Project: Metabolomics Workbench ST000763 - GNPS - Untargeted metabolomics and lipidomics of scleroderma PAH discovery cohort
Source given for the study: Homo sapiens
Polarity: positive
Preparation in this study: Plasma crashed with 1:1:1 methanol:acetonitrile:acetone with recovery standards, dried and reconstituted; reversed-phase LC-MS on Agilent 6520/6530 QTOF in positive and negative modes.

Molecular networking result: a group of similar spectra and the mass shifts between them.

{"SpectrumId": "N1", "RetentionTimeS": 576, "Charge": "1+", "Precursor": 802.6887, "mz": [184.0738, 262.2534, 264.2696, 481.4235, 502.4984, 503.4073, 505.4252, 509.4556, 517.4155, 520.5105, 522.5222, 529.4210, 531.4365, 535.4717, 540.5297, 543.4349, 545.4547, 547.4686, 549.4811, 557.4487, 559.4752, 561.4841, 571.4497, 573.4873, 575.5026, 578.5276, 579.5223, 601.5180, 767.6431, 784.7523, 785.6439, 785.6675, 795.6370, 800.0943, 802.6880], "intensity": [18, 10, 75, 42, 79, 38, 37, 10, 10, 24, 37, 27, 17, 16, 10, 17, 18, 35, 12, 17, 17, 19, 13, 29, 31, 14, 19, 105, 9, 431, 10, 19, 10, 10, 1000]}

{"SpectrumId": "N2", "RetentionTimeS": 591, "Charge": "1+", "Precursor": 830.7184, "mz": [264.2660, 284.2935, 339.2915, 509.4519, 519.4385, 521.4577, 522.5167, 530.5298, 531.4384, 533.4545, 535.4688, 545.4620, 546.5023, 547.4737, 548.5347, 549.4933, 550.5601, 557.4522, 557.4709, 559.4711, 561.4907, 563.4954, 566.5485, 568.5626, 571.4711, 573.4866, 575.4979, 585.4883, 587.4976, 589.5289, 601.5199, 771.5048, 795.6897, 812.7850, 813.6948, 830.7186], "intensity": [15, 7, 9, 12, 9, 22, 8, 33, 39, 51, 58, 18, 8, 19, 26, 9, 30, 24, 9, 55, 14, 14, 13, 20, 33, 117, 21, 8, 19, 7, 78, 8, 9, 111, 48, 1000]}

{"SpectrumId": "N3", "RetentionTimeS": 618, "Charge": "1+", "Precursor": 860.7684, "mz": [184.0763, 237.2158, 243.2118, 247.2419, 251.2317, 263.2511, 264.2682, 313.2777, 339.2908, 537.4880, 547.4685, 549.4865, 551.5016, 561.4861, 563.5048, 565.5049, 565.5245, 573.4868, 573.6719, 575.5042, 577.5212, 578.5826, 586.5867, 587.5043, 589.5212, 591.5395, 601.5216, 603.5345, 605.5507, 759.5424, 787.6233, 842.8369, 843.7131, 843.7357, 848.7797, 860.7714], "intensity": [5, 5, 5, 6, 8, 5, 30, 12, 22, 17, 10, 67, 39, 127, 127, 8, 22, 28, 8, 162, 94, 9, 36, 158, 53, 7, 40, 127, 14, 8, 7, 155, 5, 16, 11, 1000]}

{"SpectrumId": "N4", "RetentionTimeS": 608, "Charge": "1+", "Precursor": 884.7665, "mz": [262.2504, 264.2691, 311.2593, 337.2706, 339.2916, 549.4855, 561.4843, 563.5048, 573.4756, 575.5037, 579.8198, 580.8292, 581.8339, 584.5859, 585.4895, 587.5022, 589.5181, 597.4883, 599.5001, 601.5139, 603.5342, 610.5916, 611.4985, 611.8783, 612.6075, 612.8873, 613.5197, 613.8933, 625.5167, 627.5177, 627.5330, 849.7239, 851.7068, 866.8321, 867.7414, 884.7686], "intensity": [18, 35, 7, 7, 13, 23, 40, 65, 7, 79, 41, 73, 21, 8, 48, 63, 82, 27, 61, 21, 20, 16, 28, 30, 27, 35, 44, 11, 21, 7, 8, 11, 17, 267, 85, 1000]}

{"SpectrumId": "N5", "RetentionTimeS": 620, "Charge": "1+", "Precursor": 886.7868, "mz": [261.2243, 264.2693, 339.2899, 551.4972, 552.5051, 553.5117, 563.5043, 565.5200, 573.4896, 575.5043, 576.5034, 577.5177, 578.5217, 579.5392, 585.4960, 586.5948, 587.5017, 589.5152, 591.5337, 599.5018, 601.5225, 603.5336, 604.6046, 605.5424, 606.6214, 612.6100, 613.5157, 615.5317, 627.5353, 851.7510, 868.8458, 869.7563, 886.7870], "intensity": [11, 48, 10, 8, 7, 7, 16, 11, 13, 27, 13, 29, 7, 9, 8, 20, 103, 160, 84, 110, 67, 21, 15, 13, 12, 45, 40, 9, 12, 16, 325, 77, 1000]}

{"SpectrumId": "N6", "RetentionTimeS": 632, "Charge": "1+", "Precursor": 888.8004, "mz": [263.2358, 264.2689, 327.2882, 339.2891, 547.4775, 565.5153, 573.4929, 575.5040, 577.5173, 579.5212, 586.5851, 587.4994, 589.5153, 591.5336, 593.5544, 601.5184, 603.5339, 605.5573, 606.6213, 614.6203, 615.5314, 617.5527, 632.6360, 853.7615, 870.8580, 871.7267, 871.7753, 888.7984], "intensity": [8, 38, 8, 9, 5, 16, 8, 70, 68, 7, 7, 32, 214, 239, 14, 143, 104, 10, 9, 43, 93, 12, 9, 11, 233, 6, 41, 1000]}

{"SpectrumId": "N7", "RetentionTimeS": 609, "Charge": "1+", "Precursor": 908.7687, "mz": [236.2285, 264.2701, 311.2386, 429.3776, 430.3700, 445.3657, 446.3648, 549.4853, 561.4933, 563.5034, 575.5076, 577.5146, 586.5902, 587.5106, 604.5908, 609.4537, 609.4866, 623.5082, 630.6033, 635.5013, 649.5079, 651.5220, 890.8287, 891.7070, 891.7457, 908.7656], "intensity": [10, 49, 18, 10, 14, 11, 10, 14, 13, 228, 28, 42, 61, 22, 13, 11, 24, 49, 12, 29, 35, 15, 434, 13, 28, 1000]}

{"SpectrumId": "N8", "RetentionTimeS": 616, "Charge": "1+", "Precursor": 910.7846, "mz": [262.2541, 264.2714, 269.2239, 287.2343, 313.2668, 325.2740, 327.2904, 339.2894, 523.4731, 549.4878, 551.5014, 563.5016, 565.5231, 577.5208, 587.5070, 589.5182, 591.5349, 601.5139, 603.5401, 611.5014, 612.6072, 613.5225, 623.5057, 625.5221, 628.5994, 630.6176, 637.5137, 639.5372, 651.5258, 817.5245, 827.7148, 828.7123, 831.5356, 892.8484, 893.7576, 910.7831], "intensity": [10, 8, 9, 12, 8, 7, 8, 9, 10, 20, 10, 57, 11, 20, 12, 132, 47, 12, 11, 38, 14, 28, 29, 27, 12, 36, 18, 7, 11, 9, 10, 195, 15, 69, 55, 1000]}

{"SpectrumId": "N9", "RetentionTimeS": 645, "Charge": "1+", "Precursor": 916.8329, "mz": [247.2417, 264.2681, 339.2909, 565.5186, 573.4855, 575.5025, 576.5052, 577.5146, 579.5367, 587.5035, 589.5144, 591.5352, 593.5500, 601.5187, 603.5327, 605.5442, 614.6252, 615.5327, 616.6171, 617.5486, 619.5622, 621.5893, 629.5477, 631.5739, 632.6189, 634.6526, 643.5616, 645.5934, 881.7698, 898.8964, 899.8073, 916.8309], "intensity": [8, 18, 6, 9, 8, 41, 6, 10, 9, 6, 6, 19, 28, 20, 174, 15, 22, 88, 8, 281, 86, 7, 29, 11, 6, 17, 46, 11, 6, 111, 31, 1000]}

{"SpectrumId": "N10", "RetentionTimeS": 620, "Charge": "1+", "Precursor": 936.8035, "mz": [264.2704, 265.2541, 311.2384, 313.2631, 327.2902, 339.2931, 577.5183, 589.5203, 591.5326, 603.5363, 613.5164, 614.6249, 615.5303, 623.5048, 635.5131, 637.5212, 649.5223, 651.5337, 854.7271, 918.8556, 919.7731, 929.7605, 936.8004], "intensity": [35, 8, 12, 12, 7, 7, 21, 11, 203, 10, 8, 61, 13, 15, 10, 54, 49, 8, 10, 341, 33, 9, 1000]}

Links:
N10 = N6 +C4 (48.0031)
N10 = N7 +C2H4 (28.0348)
N6 = N5 +H2 (2.0136)
N9 = N6 +C2H4 (28.0325)
N6 = N3 +C2H4 (28.0320)
N6 = N4 +H4 (4.0339)
N5 = N2 +C4H8 (56.0684)
N5 = N1 +C6H12 (84.0981)
N8 = N5 +C2 (23.9978)

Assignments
N10: Level 3: TG 57:7 | C60H102O6 | [M+NH4]+.
N6: [M+NH4]+ of TG 53:3, C56H102O6 (rule-based lipid annotation). Sum composition; the individual chains are not resolved.
N7: Lipid: TG 55:7 (C58H98O6, [M+NH4]+).
N5: Lipid: TG 53:4 (C56H100O6, [M+NH4]+).
N9: Lipid: TG 55:3 (C58H106O6, [M+NH4]+).
N3: Lipid: TG 51:3 (C54H98O6, [M+NH4]+).
N4: triacylglycerol; TG 53:5; C56H98O6; [M+NH4]+. Only the total of carbons and double bonds is known.
N2: Composition C52H96NO6+; not identified further. Likely class: Glycerolipids. Estimated probability 0.98.
N1: Lipid: TG 47:4 (C50H88O6, [M+NH4]+).
N8: Composition C58H104NO6+; not identified further. Likely class: Glycerolipids. Estimated probability 0.99.
